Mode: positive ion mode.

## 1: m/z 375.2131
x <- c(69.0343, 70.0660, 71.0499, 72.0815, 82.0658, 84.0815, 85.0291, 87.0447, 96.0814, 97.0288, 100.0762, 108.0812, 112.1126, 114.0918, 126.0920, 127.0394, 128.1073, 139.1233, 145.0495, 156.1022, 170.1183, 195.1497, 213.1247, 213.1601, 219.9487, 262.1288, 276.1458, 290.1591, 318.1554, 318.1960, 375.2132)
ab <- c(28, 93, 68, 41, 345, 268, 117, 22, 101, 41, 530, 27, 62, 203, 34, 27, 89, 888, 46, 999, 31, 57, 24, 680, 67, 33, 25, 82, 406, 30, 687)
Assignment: Likely formula C17H30N2O7 ([M+H]+, ion C17H31N2O7+). (p = 0.92). Elutes at 1.0 min.
Fragment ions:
  70.0660: C4H8N+
  71.0499: C4H7O+
  72.0815: C4H10N+
  82.0658: C5H8N+
  84.0815: C5H10N+
  85.0291: C4H5O2+
  96.0814: C6H10N+
  97.0288: C5H5O2+
  100.0762: C5H10NO+
  112.1126: C7H14N+
  114.0918: C6H12NO+
  128.1073: C7H14NO+
  139.1233: C8H15N2+
  145.0495: C6H9O4+
  156.1022: C8H14NO2+
  195.1497: C11H19N2O+ loss of C6H12O6
  213.1601: C11H21N2O2+ loss of C6H10O5
  318.1554: C14H24NO7+ loss of C3H7N
  375.2132: C17H31N2O7+ (precursor)

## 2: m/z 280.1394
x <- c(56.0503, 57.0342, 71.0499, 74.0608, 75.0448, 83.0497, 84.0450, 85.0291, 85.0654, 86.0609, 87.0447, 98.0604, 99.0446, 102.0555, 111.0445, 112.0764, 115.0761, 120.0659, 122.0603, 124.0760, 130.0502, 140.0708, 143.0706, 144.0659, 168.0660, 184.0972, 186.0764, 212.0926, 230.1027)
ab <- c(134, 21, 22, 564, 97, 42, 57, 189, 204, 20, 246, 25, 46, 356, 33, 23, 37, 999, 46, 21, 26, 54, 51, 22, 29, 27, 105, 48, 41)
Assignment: Composition C11H22NO7+; not identified further. (p = 0.99). Elutes at 1.0 min.
Fragment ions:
  56.0503: C3H6N+
  74.0608: C3H8NO+
  75.0448: C3H7O2+
  83.0497: C5H7O+ loss of C6H15NO6
  84.0450: C4H6NO+ loss of C7H16O6
  85.0291: C4H5O2+ loss of C7H17NO5
  85.0654: C5H9O+ loss of C6H13NO6
  87.0447: C4H7O2+ loss of C7H15NO5
  99.0446: C5H7O2+ loss of C6H15NO5
  102.0555: C4H8NO2+ loss of C7H14O5
  120.0659: C4H10NO3+ loss of C7H12O4
  122.0603: C7H8NO+ loss of C4H14O6
  140.0708: C7H10NO2+ loss of C4H12O5
  143.0706: C7H11O3+ loss of C4H11NO4
  186.0764: C8H12NO4+ loss of C3H10O3
  212.0926: C10H14NO4+ loss of CH8O3
  230.1027: C10H16NO5+ loss of CH6O2

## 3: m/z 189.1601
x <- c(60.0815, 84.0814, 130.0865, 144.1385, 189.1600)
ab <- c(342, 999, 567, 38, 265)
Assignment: Composition C9H21N2O2+; not identified further. Class: Carboxylic acids and derivatives. (p = 1.00). Elutes at 0.9 min.
Fragment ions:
  60.0815: C3H10N+ loss of C6H11NO2
  84.0814: C5H10N+ loss of C4H11NO2
  130.0865: C6H12NO2+ loss of C3H9N
  189.1600: C9H21N2O2+ (precursor)

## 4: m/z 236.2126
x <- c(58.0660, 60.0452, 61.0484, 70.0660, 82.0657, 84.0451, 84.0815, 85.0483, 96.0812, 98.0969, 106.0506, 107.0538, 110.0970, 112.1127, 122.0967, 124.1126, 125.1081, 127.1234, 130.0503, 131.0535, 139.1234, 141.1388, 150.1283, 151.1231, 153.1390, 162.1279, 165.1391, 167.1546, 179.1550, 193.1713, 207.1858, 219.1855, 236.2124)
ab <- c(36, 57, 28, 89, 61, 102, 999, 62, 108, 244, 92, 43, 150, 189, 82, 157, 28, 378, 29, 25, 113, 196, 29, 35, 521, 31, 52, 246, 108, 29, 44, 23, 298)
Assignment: Composition C14H26N3+; not identified further. (p = 1.00). Elutes at 0.9 min.
Fragment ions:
  70.0660: C4H8N+ loss of C10H18N2
  82.0657: C5H8N+ loss of C9H18N2
  84.0815: C5H10N+ loss of C9H16N2
  96.0812: C6H10N+ loss of C8H16N2
  98.0969: C6H12N+ loss of C8H14N2
  110.0970: C7H12N+ loss of C7H14N2
  112.1127: C7H14N+ loss of C7H12N2
  122.0967: C8H12N+ loss of C6H14N2
  124.1126: C8H14N+ loss of C6H12N2
  127.1234: C7H15N2+ loss of C7H11N
  139.1234: C8H15N2+ loss of C6H11N
  141.1388: C8H17N2+ loss of C6H9N
  153.1390: C9H17N2+ loss of C5H9N
  165.1391: C10H17N2+ loss of C4H9N
  167.1546: C10H19N2+ loss of C4H7N
  179.1550: C11H19N2+ loss of C3H7N
  207.1858: C13H23N2+ loss of CH3N
  236.2124: C14H26N3+ (precursor)

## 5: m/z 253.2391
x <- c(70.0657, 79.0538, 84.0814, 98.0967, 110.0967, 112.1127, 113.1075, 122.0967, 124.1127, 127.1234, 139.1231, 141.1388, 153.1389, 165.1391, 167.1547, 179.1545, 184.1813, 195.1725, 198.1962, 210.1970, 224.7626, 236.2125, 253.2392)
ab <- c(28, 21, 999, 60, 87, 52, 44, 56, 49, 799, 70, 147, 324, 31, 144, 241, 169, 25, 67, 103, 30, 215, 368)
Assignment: Composition C14H29N4+; not identified further. (p = 1.00). Elutes at 0.9 min.
Fragment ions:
  84.0814: C5H10N+ loss of C9H19N3
  98.0967: C6H12N+ loss of C8H17N3
  110.0967: C7H12N+ loss of C7H17N3
  112.1127: C7H14N+ loss of C7H15N3
  113.1075: C6H13N2+ loss of C8H16N2
  122.0967: C8H12N+ loss of C6H17N3
  124.1127: C8H14N+ loss of C6H15N3
  127.1234: C7H15N2+ loss of C7H14N2
  139.1231: C8H15N2+ loss of C6H14N2
  141.1388: C8H17N2+ loss of C6H12N2
  153.1389: C9H17N2+ loss of C5H12N2
  167.1547: C10H19N2+ loss of C4H10N2
  179.1545: C11H19N2+ loss of C3H10N2
  184.1813: C10H22N3+ loss of C4H7N
  210.1970: C12H24N3+ loss of C2H5N
  236.2125: C14H26N3+ loss of NH3
  253.2392: C14H29N4+ (precursor)

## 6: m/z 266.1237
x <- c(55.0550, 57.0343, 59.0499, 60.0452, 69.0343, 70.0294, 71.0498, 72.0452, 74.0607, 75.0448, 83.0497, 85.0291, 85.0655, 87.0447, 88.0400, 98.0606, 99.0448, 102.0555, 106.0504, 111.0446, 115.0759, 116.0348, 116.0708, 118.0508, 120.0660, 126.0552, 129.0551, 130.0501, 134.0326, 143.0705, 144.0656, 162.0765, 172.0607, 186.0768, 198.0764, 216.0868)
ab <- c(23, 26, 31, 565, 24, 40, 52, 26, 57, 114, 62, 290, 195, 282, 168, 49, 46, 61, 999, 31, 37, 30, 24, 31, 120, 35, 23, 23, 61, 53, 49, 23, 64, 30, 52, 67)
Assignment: Likely formula C10H19NO7 ([M+H]+, ion C10H20NO7+). (p = 0.96). Elutes at 1.0 min.
Fragment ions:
  60.0452: C2H6NO+
  70.0294: C3H4NO+ loss of C7H16O6
  71.0498: C4H7O+ loss of C6H13NO6
  74.0607: C3H8NO+ loss of C7H12O6
  75.0448: C3H7O2+ loss of C7H13NO5
  83.0497: C5H7O+ loss of C5H13NO6
  85.0291: C4H5O2+ loss of C6H15NO5
  85.0655: C5H9O+ loss of C5H11NO6
  87.0447: C4H7O2+ loss of C6H13NO5
  88.0400: C3H6NO2+ loss of C7H14O5
  98.0606: C5H8NO+ loss of C5H12O6
  99.0448: C5H7O2+ loss of C5H13NO5
  102.0555: C4H8NO2+ loss of C6H12O5
  106.0504: C3H8NO3+ loss of C7H12O4
  120.0660: C4H10NO3+ loss of C6H10O4
  143.0705: C7H11O3+ loss of C3H9NO4
  144.0656: C6H10NO3+ loss of C4H10O4
  172.0607: C7H10NO4+ loss of C3H10O3
  198.0764: C9H12NO4+ loss of CH8O3
  216.0868: C9H14NO5+ loss of CH6O2

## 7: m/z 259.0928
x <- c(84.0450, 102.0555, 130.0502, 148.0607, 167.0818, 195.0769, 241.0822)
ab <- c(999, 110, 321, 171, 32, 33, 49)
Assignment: Composition C10H15N2O6+; not identified further. Class: Carboxylic acids and derivatives. (p = 1.00). Elutes at 1.0 min.
Fragment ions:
  84.0450: C4H6NO+ loss of C6H9NO5
  102.0555: C4H8NO2+ loss of C6H7NO4
  130.0502: C5H8NO3+ loss of C5H7NO3
  148.0607: C5H10NO4+ loss of C5H5NO2
  241.0822: C10H13N2O5+ loss of H2O

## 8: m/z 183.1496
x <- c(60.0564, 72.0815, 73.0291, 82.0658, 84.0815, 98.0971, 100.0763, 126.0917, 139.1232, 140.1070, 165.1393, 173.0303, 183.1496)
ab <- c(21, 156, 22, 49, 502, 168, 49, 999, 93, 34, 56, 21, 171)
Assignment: Composition C10H19N2O+; not identified further. (p = 0.95). Elutes at 1.0 min.
Fragment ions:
  72.0815: C4H10N+ loss of C6H9NO
  82.0658: C5H8N+ loss of C5H11NO
  84.0815: C5H10N+ loss of C5H9NO
  98.0971: C6H12N+ loss of C4H7NO
  100.0763: C5H10NO+ loss of C5H9N
  126.0917: C7H12NO+ loss of C3H7N
  139.1232: C8H15N2+ loss of C2H4O
  165.1393: C10H17N2+ loss of H2O
  183.1496: C10H19N2O+ (precursor)

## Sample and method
Organism or sample type: Synechococcus elongatus
Mass spectrometer: Q Exactive HF
Genotype: wild type
Extract: 80% methanol
Treatment: CutA protein flow injection
Study: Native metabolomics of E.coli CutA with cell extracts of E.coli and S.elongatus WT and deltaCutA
Keywords: CutA, native metabolomics
